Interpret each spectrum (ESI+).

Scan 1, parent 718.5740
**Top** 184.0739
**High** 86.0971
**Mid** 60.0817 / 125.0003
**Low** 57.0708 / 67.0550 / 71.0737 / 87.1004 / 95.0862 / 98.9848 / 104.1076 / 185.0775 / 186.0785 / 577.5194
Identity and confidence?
ether phosphatidylcholine; PC O-32:1; C40H80NO7P; [M+H]+. Sum composition; the individual chains are not resolved. Retention 3.2 min.
Annotated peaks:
  60.0817 C3H10N+
  86.0971 C5H12N+
  125.0003 C2H6O4P+
  184.0739 C5H15NO4P+

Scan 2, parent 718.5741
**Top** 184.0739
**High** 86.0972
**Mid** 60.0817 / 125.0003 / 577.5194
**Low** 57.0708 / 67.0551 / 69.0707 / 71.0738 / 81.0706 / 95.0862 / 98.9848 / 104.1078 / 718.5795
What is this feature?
[M+H]+ of PC O-32:1, C40H80NO7P (rule-based lipid annotation). Retention 3.8 min.
Annotated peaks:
  60.0817 C3H10N+
  86.0972 C5H12N+
  125.0003 C2H6O4P+
  184.0739 C5H15NO4P+
  718.5795 C40H81NO7P+ precursor

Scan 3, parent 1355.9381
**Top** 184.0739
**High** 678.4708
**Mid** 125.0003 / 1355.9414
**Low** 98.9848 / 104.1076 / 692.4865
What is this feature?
Unassigned. Retention 3.2 min.

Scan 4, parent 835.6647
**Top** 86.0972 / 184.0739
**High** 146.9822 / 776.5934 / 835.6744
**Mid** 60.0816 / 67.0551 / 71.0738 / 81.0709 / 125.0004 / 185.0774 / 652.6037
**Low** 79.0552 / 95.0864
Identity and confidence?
Ion formula C47H93N2NaO6P+; adduct and structure open. Class: Sphingolipids. Confidence 0.92. Retention 3.6 min.
Annotated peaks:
  60.0816 C3H10N+
  67.0551 C5H7+
  79.0552 C6H7+
  81.0709 C6H9+
  86.0972 C5H12N+
  95.0864 C7H11+
  146.9822 C2H5NaO4P+
  835.6744 C47H93N2NaO6P+ precursor

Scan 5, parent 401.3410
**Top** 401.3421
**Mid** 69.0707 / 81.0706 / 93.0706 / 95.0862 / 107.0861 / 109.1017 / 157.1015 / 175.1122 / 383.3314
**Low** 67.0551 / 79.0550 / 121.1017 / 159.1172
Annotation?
C27H45O2+; most likely C27H44O2 as [M+H]+. No structure assigned. Class: Steroids and steroid derivatives. Confidence 0.93. Retention 3.6 min.
Structure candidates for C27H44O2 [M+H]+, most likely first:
  7-Oxocholesterol, CC(C)CCCC(C)C1CCC2C3C(=O)C=C4CC(O)CCC4(C)C3CCC12C: 30%
  7-Dehydrocholesterol 5,6-oxide, CC(C)CCCC(C)C1CCC2C3=CC4OC45CC(O)CCC5(C)C3CCC21C: 8%
  C=C1CC(O)C(O)CC1=CC=C1CCCC2(C)C1CCC2C(C)CCCC(C)C: 6%
  alfacalcidol, C=C1C(=CC=C2CCCC3(C)C2CCC3C(C)CCCC(C)C)CC(O)CC1O: 6%
  CC(C)CCCC(C)C1CCC2C3CC(=O)C4C(=O)CCCC4(C)C3CCC12C: 4%
  something else: 46%
Annotated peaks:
  67.0551 C5H7+
  69.0707 C5H9+
  79.0550 C6H7+
  81.0706 C6H9+
  93.0706 C7H9+
  95.0862 C7H11+
  107.0861 C8H11+
  109.1017 C8H13+
  121.1017 C9H13+
  157.1015 C12H13+
  159.1172 C12H15+
  175.1122 C12H15O+
  383.3314 C27H43O+
  401.3421 C27H45O2+ precursor

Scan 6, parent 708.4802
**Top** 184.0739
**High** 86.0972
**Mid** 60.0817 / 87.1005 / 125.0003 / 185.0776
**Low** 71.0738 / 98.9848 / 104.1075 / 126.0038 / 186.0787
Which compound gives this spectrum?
Ion formula C36H71NO10P+; adduct and structure open. Class: Glycerophospholipids. Confidence 0.97. Retention 3.3 min.
Annotated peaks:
  60.0817 C3H10N+
  86.0972 C5H12N+
  125.0003 C2H6O4P+
  184.0739 C5H15NO4P+

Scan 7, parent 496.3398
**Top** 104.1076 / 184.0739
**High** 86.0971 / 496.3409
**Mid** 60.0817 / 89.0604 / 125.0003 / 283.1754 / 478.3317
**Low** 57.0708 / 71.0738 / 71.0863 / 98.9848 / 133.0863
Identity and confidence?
lysophosphatidylcholine; LPC 16:0; C24H50NO7P; [M+H]+. The spectrum gives chain length, not branching or attachment site. Retention 3.3 min.
Annotated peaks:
  57.0708 C4H9+
  60.0817 C3H10N+
  86.0971 C5H12N+
  104.1076 C5H14NO+
  125.0003 C2H6O4P+
  184.0739 C5H15NO4P+
  478.3317 C24H49NO6P+
  496.3409 C24H51NO7P+ precursor

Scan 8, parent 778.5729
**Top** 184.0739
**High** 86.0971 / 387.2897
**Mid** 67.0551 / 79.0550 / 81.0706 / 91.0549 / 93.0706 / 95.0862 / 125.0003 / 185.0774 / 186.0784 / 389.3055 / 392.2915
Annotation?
Ion formula C45H81NO7P+; adduct and structure open. Class: Glycerophospholipids. Confidence 1.00. Retention 3.6 min.
Annotated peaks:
  67.0551 C5H7+
  79.0550 C6H7+
  81.0706 C6H9+
  86.0971 C5H12N+
  91.0549 C7H7+
  93.0706 C7H9+
  95.0862 C7H11+
  125.0003 C2H6O4P+
  184.0739 C5H15NO4P+
  389.3055 C25H41O3+

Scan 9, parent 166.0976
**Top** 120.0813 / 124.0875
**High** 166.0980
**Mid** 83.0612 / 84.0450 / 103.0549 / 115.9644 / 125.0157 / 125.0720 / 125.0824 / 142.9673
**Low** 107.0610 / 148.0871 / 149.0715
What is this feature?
C8H12N3O+; most likely C8H11N3O as [M+H]+. No structure assigned. Confidence 0.82. Retention 3.7 min.
Structure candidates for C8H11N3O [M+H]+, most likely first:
  N-(4,6-dimethylpyrimidin-2-yl)acetamide, CC(=O)Nc1nc(C)cc(C)n1: 10%
  something else: 90%
Annotated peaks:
  83.0612 C4H7N2+
  84.0450 C4H6NO+
  107.0610 C6H7N2+
  124.0875 C6H10N3+
  125.0720 C6H9N2O+
  149.0715 C8H9N2O+
  166.0980 C8H12N3O+ precursor

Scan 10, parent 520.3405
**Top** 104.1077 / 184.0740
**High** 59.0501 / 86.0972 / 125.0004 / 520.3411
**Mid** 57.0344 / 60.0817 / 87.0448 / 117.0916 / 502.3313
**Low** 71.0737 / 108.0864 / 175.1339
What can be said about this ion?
Level 3: LPC 18:2 | C26H50NO7P | [M+H]+. Retention 3.2 min.
Annotated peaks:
  57.0344 C3H5O+
  59.0501 C3H7O+
  60.0817 C3H10N+
  86.0972 C5H12N+
  87.0448 C4H7O2+
  104.1077 C5H14NO+
  117.0916 C6H13O2+
  125.0004 C2H6O4P+
  184.0740 C5H15NO4P+
  502.3313 C26H49NO6P+
  520.3411 C26H51NO7P+ precursor

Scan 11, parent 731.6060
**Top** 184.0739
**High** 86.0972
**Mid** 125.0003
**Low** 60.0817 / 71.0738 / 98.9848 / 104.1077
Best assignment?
[M+H]+ of SM 36:1;O2, C41H83N2O6P (rule-based lipid annotation). Sum composition; the individual chains are not resolved. Retention 3.5 min.
Annotated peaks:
  60.0817 C3H10N+
  86.0972 C5H12N+
  125.0003 C2H6O4P+
  184.0739 C5H15NO4P+

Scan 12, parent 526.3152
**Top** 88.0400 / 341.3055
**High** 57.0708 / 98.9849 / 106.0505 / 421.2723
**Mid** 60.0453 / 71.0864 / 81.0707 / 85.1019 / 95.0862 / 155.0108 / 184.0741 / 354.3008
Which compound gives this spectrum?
[M+H]+ of LPS 18:0, C24H48NO9P. Confidence 0.95. Retention 3.4 min.
Annotated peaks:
  57.0708 C4H9+
  60.0453 C2H6NO+
  71.0864 C5H11+
  81.0707 C6H9+
  85.1019 C6H13+
  88.0400 C3H6NO2+
  95.0862 C7H11+
  98.9849 H4O4P+
  106.0505 C3H8NO3+
  155.0108 C3H8O5P+
  184.0741 C5H15NO4P+
  341.3055 C21H41O3+
  354.3008 C21H40NO3+
  421.2723 C21H42O6P+

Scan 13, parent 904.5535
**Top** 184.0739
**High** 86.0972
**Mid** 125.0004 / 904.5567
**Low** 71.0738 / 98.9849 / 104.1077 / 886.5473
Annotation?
No confident match or formula. Retention 3.2 min.

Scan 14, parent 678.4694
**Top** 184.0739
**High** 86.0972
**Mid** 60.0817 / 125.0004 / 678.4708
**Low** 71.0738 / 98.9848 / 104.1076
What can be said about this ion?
Ion formula C35H69NO9P+; adduct and structure open. Class: Glycerophospholipids. Confidence 0.98. Retention 3.3 min.
Annotated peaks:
  60.0817 C3H10N+
  86.0972 C5H12N+
  125.0004 C2H6O4P+
  184.0739 C5H15NO4P+
  678.4708 C35H69NO9P+ precursor

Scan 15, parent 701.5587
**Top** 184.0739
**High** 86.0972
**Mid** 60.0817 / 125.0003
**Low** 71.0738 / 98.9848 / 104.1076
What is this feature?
sphingomyelin; SM 34:2;O2; C39H77N2O6P; [M+H]+. Retention 3.5 min.
Annotated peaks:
  60.0817 C3H10N+
  86.0972 C5H12N+
  125.0003 C2H6O4P+
  184.0739 C5H15NO4P+

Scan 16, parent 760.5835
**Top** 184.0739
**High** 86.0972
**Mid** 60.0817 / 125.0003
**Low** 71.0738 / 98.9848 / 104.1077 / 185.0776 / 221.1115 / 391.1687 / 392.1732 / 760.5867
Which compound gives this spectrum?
Lipid: PC 34:1 (C42H82NO8P, [M+H]+). Retention 3.7 min.
Annotated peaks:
  60.0817 C3H10N+
  86.0972 C5H12N+
  125.0003 C2H6O4P+
  184.0739 C5H15NO4P+
  760.5867 C42H83NO8P+ precursor

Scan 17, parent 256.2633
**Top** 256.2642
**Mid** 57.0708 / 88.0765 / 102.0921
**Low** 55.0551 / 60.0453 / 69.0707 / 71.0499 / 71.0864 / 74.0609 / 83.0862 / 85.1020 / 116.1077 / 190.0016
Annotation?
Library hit: Palmitamide; C16H33NO; [M+H]+; CCCCCCCCCCCCCCCC(N)=O. Chain isomers are possible. Retention 3.2 min.
Annotated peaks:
  55.0551 C4H7+
  57.0708 C4H9+
  69.0707 C5H9+
  71.0499 C4H7O+
  71.0864 C5H11+
  74.0609 C3H8NO+
  83.0862 C6H11+
  85.1020 C6H13+
  88.0765 C4H10NO+
  102.0921 C5H12NO+
  116.1077 C6H14NO+
  256.2642 C16H34NO+ precursor

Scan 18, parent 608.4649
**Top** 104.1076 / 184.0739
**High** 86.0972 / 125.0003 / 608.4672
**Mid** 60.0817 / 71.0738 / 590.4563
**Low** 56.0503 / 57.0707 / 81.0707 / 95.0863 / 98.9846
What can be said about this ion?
[M+H]+ of LPC 24:0, C32H66NO7P (rule-based lipid annotation). Retention 3.4 min.
Annotated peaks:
  60.0817 C3H10N+
  86.0972 C5H12N+
  104.1076 C5H14NO+
  125.0003 C2H6O4P+
  184.0739 C5H15NO4P+
  590.4563 C32H65NO6P+
  608.4672 C32H67NO7P+ precursor

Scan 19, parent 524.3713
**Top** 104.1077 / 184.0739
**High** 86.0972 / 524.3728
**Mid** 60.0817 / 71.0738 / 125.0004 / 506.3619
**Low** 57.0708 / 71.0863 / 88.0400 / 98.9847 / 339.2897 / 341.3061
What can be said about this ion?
lysophosphatidylcholine; LPC 18:0; C26H54NO7P; [M+H]+. The spectrum gives chain length, not branching or attachment site. Retention 3.4 min.
Annotated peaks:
  60.0817 C3H10N+
  86.0972 C5H12N+
  104.1077 C5H14NO+
  125.0004 C2H6O4P+
  184.0739 C5H15NO4P+
  506.3619 C26H53NO6P+
  524.3728 C26H55NO7P+ precursor

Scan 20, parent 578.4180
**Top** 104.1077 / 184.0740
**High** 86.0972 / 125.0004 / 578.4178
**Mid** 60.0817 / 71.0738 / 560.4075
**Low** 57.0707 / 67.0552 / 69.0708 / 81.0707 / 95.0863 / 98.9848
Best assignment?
Level 3: LPC 22:1 | C30H60NO7P | [M+H]+. Retention 3.2 min.
Annotated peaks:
  60.0817 C3H10N+
  86.0972 C5H12N+
  95.0863 C7H11+
  98.9848 H4O4P+
  104.1077 C5H14NO+
  125.0004 C2H6O4P+
  184.0740 C5H15NO4P+
  578.4178 C30H61NO7P+ precursor

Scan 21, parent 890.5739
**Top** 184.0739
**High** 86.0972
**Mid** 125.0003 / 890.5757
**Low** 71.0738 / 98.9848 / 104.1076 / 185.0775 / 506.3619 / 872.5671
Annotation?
No confident match or formula. Retention 3.2 min.

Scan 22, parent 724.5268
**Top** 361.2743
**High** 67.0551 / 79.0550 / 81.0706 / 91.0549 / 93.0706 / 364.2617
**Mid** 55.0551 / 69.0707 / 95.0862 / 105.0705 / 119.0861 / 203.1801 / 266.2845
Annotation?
Ion formula C41H75NO7P+; adduct and structure open. Class: Glycerophospholipids. Confidence 1.00. Retention 3.7 min.
Annotated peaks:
  55.0551 C4H7+
  67.0551 C5H7+
  69.0707 C5H9+
  79.0550 C6H7+
  81.0706 C6H9+
  91.0549 C7H7+
  93.0706 C7H9+
  95.0862 C7H11+
  105.0705 C8H9+
  119.0861 C9H11+
  203.1801 C15H23+
  361.2743 C23H37O3+
  364.2617 C18H39NO4P+

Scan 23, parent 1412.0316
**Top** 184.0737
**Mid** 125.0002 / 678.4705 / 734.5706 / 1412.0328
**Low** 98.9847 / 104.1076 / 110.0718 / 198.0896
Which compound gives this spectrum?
No annotation. Retention 3.2 min.

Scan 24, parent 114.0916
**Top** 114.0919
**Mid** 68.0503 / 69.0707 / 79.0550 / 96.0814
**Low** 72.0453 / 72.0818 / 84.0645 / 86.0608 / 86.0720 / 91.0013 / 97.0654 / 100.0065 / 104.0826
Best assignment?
Ion formula C6H12NO+; adduct and structure open. Confidence 1.00. Retention 3.5 min.
Annotated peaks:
  68.0503 C4H6N+
  69.0707 C5H9+
  72.0453 C3H6NO+
  72.0818 C4H10N+
  79.0550 C6H7+
  86.0608 C4H8NO+
  96.0814 C6H10N+
  97.0654 C6H9O+
  114.0919 C6H12NO+ precursor

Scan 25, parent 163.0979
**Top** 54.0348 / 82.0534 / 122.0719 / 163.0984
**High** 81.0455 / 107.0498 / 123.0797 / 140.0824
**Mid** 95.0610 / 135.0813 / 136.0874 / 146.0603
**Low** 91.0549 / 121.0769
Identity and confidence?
Ion formula C8H11N4+; adduct and structure open. Confidence 1.00. Retention 3.7 min.
Annotated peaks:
  54.0348 C3H4N+
  81.0455 C4H5N2+
  95.0610 C5H7N2+
  121.0769 C7H9N2+
  122.0719 C6H8N3+
  123.0797 C6H9N3+•
  136.0874 C7H10N3+
  163.0984 C8H11N4+ precursor

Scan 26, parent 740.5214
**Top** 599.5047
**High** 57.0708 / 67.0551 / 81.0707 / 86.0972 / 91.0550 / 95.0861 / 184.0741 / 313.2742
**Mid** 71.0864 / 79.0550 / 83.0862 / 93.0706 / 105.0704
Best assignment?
Ion formula C41H75NO8P+; adduct and structure open. Class: Glycerophospholipids. Confidence 1.00. Retention 3.5 min.
Annotated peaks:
  57.0708 C4H9+
  67.0551 C5H7+
  71.0864 C5H11+
  79.0550 C6H7+
  81.0707 C6H9+
  83.0862 C6H11+
  86.0972 C5H12N+
  91.0550 C7H7+
  93.0706 C7H9+
  95.0861 C7H11+
  105.0704 C8H9+
  184.0741 C5H15NO4P+
  313.2742 C19H37O3+
  599.5047 C39H67O4+

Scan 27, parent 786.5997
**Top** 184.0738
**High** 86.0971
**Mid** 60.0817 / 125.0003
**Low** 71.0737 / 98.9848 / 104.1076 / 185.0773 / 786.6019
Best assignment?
Fragments are those of a phosphatidylcholine. Mass fits PC 36:2, C44H84NO8P, as [M+H]+. Only the total of carbons and double bonds is known. Retention 3.8 min.
Annotated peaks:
  60.0817 C3H10N+
  86.0971 C5H12N+
  125.0003 C2H6O4P+
  184.0738 C5H15NO4P+
  786.6019 C44H85NO8P+ precursor

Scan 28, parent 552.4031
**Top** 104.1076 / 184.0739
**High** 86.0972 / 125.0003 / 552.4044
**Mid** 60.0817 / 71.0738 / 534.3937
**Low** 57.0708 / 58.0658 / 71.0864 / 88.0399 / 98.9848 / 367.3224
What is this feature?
lysophosphatidylcholine; LPC 20:0; C28H58NO7P; [M+H]+. Branching and the place of the chain on the backbone are not determined. Retention 3.1 min.
Annotated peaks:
  60.0817 C3H10N+
  86.0972 C5H12N+
  104.1076 C5H14NO+
  125.0003 C2H6O4P+
  184.0739 C5H15NO4P+
  534.3937 C28H57NO6P+
  552.4044 C28H59NO7P+ precursor

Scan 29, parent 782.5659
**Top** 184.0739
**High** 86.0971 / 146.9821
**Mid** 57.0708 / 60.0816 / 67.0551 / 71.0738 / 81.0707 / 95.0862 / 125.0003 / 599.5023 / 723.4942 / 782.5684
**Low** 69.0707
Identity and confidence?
Ion formula C42H82NNaO8P+; adduct and structure open. Class: Glycerophospholipids. Confidence 0.95. Retention 3.7 min.
Annotated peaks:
  57.0708 C4H9+
  60.0816 C3H10N+
  67.0551 C5H7+
  69.0707 C5H9+
  81.0707 C6H9+
  86.0971 C5H12N+
  95.0862 C7H11+
  146.9821 C2H5NaO4P+
  599.5023 C37H68NaO4+
  782.5684 C42H82NNaO8P+ precursor

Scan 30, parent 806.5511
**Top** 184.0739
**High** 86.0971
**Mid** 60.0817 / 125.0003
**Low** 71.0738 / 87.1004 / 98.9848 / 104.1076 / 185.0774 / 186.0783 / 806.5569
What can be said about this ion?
Ion formula C42H81NO11P+; adduct and structure open. Class: Glycerophospholipids. Confidence 0.96. Retention 3.3 min.
Annotated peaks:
  60.0817 C3H10N+
  86.0971 C5H12N+
  125.0003 C2H6O4P+
  184.0739 C5H15NO4P+
  806.5569 C42H81NO11P+ precursor

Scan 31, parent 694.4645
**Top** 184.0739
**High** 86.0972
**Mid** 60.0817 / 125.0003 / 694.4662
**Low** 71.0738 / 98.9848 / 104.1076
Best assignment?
[M]+ of PC 27:1;O2, C35H69NO10P. Confidence 0.94. Retention 3.2 min.
Annotated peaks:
  60.0817 C3H10N+
  86.0972 C5H12N+
  125.0003 C2H6O4P+
  184.0739 C5H15NO4P+
  694.4662 C35H69NO10P+ precursor

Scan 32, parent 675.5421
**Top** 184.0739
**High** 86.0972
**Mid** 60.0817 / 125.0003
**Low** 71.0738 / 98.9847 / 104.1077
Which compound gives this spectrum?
[M+H]+ of SM 32:1;O2, C37H75N2O6P (rule-based lipid annotation). Only the total of carbons and double bonds is known. Retention 3.5 min.
Annotated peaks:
  60.0817 C3H10N+
  86.0972 C5H12N+
  125.0003 C2H6O4P+
  184.0739 C5H15NO4P+

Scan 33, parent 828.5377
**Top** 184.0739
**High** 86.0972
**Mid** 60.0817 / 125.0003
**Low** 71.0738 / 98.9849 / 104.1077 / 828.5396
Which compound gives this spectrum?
Ion formula C42H80NNaO11P+; adduct and structure open. Class: Glycerophospholipids. Another ion of the same compound would help confirm this. Confidence 0.93. Retention 3.2 min.
Annotated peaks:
  60.0817 C3H10N+
  86.0972 C5H12N+
  828.5396 C42H80NNaO11P+ precursor

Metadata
Organism or sample type: Mus musculus
MS platform: Q Exactive Plus
Treatment: uninfected control
Latitude and longitude as deposited: 35.19 N, 97.44 W
Health: healthy
Method: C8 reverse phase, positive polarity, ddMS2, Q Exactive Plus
Material: plasma
Extract: methanol-water then dichloromethane-methanol
Data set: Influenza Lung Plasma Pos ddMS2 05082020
